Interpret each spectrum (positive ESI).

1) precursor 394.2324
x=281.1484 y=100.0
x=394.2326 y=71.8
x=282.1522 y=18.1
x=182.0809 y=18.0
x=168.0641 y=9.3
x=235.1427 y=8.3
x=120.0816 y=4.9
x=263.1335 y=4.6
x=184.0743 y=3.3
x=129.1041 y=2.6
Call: Likely formula C18H33N3O5 ([M+Na]+, ion C18H33N3NaO5+). Eluted at 4.6 min.
Fragment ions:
- 394.2326: precursor
- 281.1484: C12H22N2NaO4+
- 235.1427: C11H20N2NaO2+
- 182.0809: C7H13NNaO3+
- 168.0641: C6H11NNaO3+
- 120.0816: C8H10N+

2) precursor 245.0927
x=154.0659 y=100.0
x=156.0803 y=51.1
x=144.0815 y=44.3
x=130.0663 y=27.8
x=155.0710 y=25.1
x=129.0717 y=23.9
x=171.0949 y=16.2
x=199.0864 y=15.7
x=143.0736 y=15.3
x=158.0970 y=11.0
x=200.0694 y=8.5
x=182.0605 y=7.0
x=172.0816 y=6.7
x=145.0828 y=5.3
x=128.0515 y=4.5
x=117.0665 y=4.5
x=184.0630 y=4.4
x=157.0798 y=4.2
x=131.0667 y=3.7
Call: Likely formula C13H12N2O3 ([M+H]+, ion C13H13N2O3+). Eluted at 4.3 min.
Fragment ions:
- 182.0605: C12H8NO+ loss of CH5NO2
- 158.0970: C11H12N+ loss of C2HNO3
- 154.0659: C11H8N+ loss of C2H5NO3
- 144.0815: C10H10N+
- 143.0736: C10H9N+•
- 130.0663: C9H8N+
- 129.0717: C10H9+
Candidates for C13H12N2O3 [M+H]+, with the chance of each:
- O=Cn1c2c(c3ccccc31)CC(C(=O)O)NC2 (0.10)
- O=C(O)C(=O)N1CCc2c([nH]c3ccccc23)C1 (in silico) (0.09)
- O=C(O)C(=O)N1CCc2[nH]c3ccccc3c2C1 (0.08)
- none of these (0.73)

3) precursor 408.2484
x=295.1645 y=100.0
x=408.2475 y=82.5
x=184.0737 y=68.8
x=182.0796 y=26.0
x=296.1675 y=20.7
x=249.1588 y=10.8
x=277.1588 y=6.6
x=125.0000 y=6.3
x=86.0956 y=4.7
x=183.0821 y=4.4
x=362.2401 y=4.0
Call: Not annotated. Eluted at 4.9 min.

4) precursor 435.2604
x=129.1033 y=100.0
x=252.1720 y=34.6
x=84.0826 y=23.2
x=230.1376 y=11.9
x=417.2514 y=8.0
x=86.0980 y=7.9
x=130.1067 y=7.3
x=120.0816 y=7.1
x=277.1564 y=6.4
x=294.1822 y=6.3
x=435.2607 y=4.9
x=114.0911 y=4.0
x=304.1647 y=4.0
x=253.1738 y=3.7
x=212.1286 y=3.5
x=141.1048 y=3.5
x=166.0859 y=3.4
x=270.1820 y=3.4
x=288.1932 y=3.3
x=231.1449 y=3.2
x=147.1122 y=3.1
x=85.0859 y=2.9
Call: Likely formula C22H34N4O5 ([M+H]+, ion C22H35N4O5+). Eluted at 4.0 min.
Fragment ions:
- 435.2607: precursor
- 417.2514: C22H33N4O4+ loss of H2O
- 294.1822: C15H24N3O3+
- 277.1564: C15H21N2O3+
- 252.1720: C13H22N3O2+
- 129.1033: C6H13N2O+
- 120.0816: C8H10N+
- 86.0980: C5H12N+

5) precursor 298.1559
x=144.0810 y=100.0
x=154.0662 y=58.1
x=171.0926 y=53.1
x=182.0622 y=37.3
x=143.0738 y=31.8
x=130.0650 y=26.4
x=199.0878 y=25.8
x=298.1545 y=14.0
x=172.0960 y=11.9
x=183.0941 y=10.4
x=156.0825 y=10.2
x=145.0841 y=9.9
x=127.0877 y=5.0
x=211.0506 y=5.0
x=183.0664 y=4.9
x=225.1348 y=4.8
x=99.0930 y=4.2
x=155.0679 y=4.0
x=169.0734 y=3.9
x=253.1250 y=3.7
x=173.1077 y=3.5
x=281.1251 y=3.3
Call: Likely formula C17H19N3O2 ([M+H]+, ion C17H20N3O2+). Eluted at 4.8 min.
Fragment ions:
- 298.1545: precursor
- 199.0878: C12H11N2O+ loss of C5H9NO
- 182.0622: C12H8NO+
- 171.0926: C11H11N2+
- 156.0825: C11H10N+
- 154.0662: C11H8N+
- 144.0810: C10H10N+
- 143.0738: C10H9N+•
- 127.0877: C6H11N2O+
- 99.0930: C5H11N2+
Candidates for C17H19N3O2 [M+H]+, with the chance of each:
- CC(C)C1NC(=O)C2Cc3c([nH]c4ccccc34)CN2C1=O (0.38)
- CCCN1CC(=O)N2Cc3[nH]c4ccccc4c3CC2C1=O (0.18)
- none of these (0.44)

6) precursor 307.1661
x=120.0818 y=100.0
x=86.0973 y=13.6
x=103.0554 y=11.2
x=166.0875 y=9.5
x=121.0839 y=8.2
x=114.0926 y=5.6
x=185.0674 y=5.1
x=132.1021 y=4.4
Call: Likely formula C16H22N2O4 ([M+H]+, ion C16H23N2O4+). Eluted at 4.4 min.
Fragment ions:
- 166.0875: C9H12NO2+
- 132.1021: C6H14NO2+
- 120.0818: C8H10N+
- 114.0926: C6H12NO+
- 103.0554: C8H7+
- 86.0973: C5H12N+

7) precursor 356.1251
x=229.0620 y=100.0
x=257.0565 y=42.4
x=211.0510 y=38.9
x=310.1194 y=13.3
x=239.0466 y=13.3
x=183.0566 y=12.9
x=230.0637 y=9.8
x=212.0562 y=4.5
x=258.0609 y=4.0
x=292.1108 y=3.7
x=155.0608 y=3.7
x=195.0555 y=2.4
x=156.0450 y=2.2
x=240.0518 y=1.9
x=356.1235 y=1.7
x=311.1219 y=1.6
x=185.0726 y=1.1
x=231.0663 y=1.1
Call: Likely formula C18H17N3O5 ([M+H]+, ion C18H18N3O5+). Eluted at 5.2 min.
Fragment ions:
- 356.1235: precursor
- 310.1194: C17H16N3O3+ loss of CH2O2
- 257.0565: C13H9N2O4+ loss of C5H9NO
- 239.0466: C13H7N2O3+
- 229.0620: C12H9N2O3+
- 211.0510: C12H7N2O2+
- 183.0566: C11H7N2O+
Candidates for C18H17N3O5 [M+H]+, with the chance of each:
- CC(C)C(NC(=O)c1cc(O)cc2nc3c(O)cccc3nc12)C(=O)O (in silico) (0.19)
- CC(C)C(NC(=O)c1c2nc3ccccc3oc-2cc(=O)c1N)C(=O)O (in silico) (0.03)
- none of these (0.78)

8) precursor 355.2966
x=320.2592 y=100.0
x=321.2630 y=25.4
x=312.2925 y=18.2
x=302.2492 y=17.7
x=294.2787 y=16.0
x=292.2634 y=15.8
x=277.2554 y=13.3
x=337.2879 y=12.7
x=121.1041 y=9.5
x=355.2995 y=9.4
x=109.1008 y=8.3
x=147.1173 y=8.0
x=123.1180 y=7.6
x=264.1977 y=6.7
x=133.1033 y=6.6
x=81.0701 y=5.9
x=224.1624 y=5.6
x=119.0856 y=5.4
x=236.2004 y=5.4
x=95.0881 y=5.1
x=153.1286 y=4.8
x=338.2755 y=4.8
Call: Ion formula C20H39N2O3+; adduct and structure open. Eluted at 6.1 min.
Fragment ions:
- 355.2995: precursor
- 337.2879: C20H37N2O2+ loss of H2O
- 320.2592: C20H34NO2+ loss of H2O + NH3
- 312.2925: C19H38NO2+ loss of HNCO
- 302.2492: C20H32NO+ loss of 2 H2O + NH3
- 277.2554: C19H33O+ loss of CH6N2O2
- 153.1286: C10H17O+
- 147.1173: C11H15+
- 123.1180: C9H15+
- 119.0856: C9H11+
- 81.0701: C6H9+

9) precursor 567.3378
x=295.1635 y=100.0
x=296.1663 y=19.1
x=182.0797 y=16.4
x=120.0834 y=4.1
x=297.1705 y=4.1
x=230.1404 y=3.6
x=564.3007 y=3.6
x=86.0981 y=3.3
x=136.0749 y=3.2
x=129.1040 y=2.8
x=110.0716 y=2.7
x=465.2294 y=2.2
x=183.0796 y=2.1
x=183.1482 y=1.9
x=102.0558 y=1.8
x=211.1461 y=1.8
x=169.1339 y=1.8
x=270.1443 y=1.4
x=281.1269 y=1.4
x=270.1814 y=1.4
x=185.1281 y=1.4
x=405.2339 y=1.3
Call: No annotation. Eluted at 4.2 min.

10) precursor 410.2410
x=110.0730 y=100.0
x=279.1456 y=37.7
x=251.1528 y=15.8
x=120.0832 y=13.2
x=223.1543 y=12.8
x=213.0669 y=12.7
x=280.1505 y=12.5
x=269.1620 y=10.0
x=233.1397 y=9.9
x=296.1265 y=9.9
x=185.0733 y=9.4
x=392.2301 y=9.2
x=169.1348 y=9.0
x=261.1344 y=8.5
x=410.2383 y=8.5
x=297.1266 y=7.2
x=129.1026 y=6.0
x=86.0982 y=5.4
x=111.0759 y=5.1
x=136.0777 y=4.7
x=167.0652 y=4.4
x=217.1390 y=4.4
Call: Likely formula C19H31N5O5 ([M+H]+, ion C19H32N5O5+). Eluted at 4.0 min.
Fragment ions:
- 410.2383: precursor
- 392.2301: C19H30N5O4+ loss of H2O
- 296.1265: C13H18N3O5+
- 269.1620: C12H21N4O3+
- 251.1528: C12H19N4O2+
- 233.1397: C11H21O5+
- 213.0669: C12H9N2O2+
- 185.0733: C11H9N2O+
- 169.1348: C9H17N2O+
- 129.1026: C6H13N2O+

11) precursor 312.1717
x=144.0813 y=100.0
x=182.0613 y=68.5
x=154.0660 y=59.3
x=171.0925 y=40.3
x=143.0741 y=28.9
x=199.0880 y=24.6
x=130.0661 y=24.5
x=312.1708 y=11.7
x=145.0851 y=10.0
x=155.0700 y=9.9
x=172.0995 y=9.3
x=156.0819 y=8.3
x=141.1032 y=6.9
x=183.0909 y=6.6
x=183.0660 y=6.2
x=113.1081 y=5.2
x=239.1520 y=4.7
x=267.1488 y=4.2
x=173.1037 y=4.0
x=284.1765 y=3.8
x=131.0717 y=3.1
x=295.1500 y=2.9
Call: Ion formula C18H22N3O2+; adduct and structure open. Eluted at 5.2 min.
Fragment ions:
- 312.1708: precursor
- 199.0880: C12H11N2O+
- 182.0613: C12H8NO+
- 171.0925: C11H11N2+
- 156.0819: C11H10N+
- 154.0660: C11H8N+
- 144.0813: C10H10N+
- 143.0741: C10H9N+•
- 141.1032: C7H13N2O+
- 130.0661: C9H8N+
- 113.1081: C6H13N2+

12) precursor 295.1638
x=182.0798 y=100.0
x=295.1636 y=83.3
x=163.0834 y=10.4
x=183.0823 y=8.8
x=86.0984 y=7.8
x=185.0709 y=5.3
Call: Ion formula C13H24N2NaO4+; adduct and structure open. Eluted at 4.2 min.
Fragment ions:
- 295.1636: precursor
- 182.0798: C7H13NNaO3+

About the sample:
Source given for the study: food metagenome
Instrument: maXis
Method: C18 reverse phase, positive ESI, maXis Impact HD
Extract: ethanol-water (19:1)
Material: black ant
Study: GFOP - Food - Italy - Italy plate2
